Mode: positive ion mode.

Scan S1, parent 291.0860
strong (>30%): 123.044 [C7H7O2+] 139.039 [C7H7O3+]
medium (5-30%): 147.044 [C9H7O2+] 161.060 [C10H9O2+] 165.055 [C9H9O3+] 207.065 [C11H11O4+] 291.087 [C15H15O6+ (precursor)]
weak (<5%): 66.077 95.049 [C6H7O+] 96.911 98.070 119.049 [C8H7O+] 134.075 151.039 [C8H7O3+] 163.039 [C9H7O3+] 179.070 [C10H11O3+] 180.133 249.077
Putatively epicatechin (C15H14O6, [M+H]+): Oc1cc(O)c2c(c1)OC(c1ccc(O)c(O)c1)C(O)C2 Alternative with the same formula: 3`,4,4`,5,7-Pentahydroxyflavan (Oc1cc(O)c2c(c1)OC(c1ccc(O)c(O)c1)CC2O). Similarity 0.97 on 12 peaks. RT = 95 s

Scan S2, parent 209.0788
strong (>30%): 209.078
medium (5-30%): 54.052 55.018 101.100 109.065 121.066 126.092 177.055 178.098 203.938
No confident match or formula. RT = 39 s

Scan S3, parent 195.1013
strong (>30%): 107.049 [C7H7O+] 135.080 [C9H11O+] 139.075 [C8H11O2+] 163.075 [C10H11O2+] 167.070 [C9H11O3+] 180.037 195.101 [C11H15O3+ (precursor)]
medium (5-30%): 79.054 [C6H7+] 95.049 [C6H7O+] 105.070 [C8H9+] 124.052 135.044 [C8H7O2+] 136.048 153.091 [C9H13O2+] 154.062 163.039 164.047 180.078 [C10H12O3+•]
The ion is C11H15O3+. RT = 133 s

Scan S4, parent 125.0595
strong (>30%): 95.013 [C5H3O2+] 110.036 [C6H6O2+•] 125.060 [C7H9O2+ (precursor)]
medium (5-30%): 55.055 [C4H7+] 55.935 65.039 [C5H5+] 67.055 [C5H7+] 69.034 [C4H5O+] 69.070 [C5H9+] 79.054 [C6H7+] 81.070 [C6H9+] 82.041 83.049 [C5H7O+] 84.960 97.007 97.065 [C6H9O+] 107.085 111.044 [C6H7O2+]
The ion is C7H9O2+. RT = 132 s

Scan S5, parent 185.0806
strong (>30%): 125.060 [C7H9O2+] 153.054 [C8H9O3+] 185.081 [C9H13O4+ (precursor)]
medium (5-30%): 110.036 154.062 [C8H10O3+•] 170.057
weak (<5%): 75.044 [C3H7O2+] 95.013 111.044 [C6H7O2+] 123.044 [C7H7O2+] 127.039 [C6H7O3+] 139.039 [C7H7O3+] 155.070 [C8H11O3+]
[M+H]+ of 3,4,5-Trimethoxyphenol (C9H12O4); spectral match. COc1cc(O)cc(OC)c1OC. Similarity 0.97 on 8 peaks. RT = 128 s

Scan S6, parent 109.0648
strong (>30%): 79.054 [C6H7+] 81.070 [C6H9+] 109.065 [C7H9O+ (precursor)]
medium (5-30%): 67.054 [C5H7+] 67.935 72.937 81.034 [C5H5O+] 87.004 91.054 [C7H7+]
weak (<5%): 53.039 [C4H5+] 65.039 68.943 69.070 86.007 90.948 94.041 107.049 107.085
The ion is C7H9O+. RT = 68 s.
Possible structures for C7H8O [M+H]+ (probability): Benzyl alcohol, OCc1ccccc1: 0.07; 2-propenylfuran, CC=Cc1ccco1: 0.04; none of these: 0.89

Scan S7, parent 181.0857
strong (>30%): 93.070 [C7H9+] 181.086 [C10H13O3+ (precursor)]
medium (5-30%): 91.054 [C7H7+] 95.049 [C6H7O+] 99.044 [C5H7O2+] 103.054 [C8H7+] 107.086 [C8H11+] 121.065 [C8H9O+] 123.044 [C7H7O2+] 135.080 [C9H11O+] 139.075 [C8H11O2+] 149.060 [C9H9O2+] 153.091 [C9H13O2+] 163.075 [C10H11O2+] 166.062 [C9H10O3+•]
weak (<5%): 79.054 [C6H7+] 111.044 [C6H7O2+] 111.080 [C7H11O+]
The ion is C10H13O3+. RT = 82 s

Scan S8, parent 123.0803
strong (>30%): 95.085 [C7H11+] 123.080 [C8H11O+ (precursor)]
medium (5-30%): 67.055 [C5H7+] 72.937 79.054 [C6H7+] 81.070 [C6H9+] 90.948 93.070 [C7H9+] 95.049 [C6H7O+] 105.070 [C8H9+]
weak (<5%): 55.055 [C4H7+] 55.935 69.034 [C4H5O+] 79.018 [C5H3O+] 81.034 [C5H5O+] 100.024 108.057 108.958
The ion is C8H11O+. RT = 86 s

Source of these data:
Source given for the study: environmental samples
Instrument: Q Exactive
Method: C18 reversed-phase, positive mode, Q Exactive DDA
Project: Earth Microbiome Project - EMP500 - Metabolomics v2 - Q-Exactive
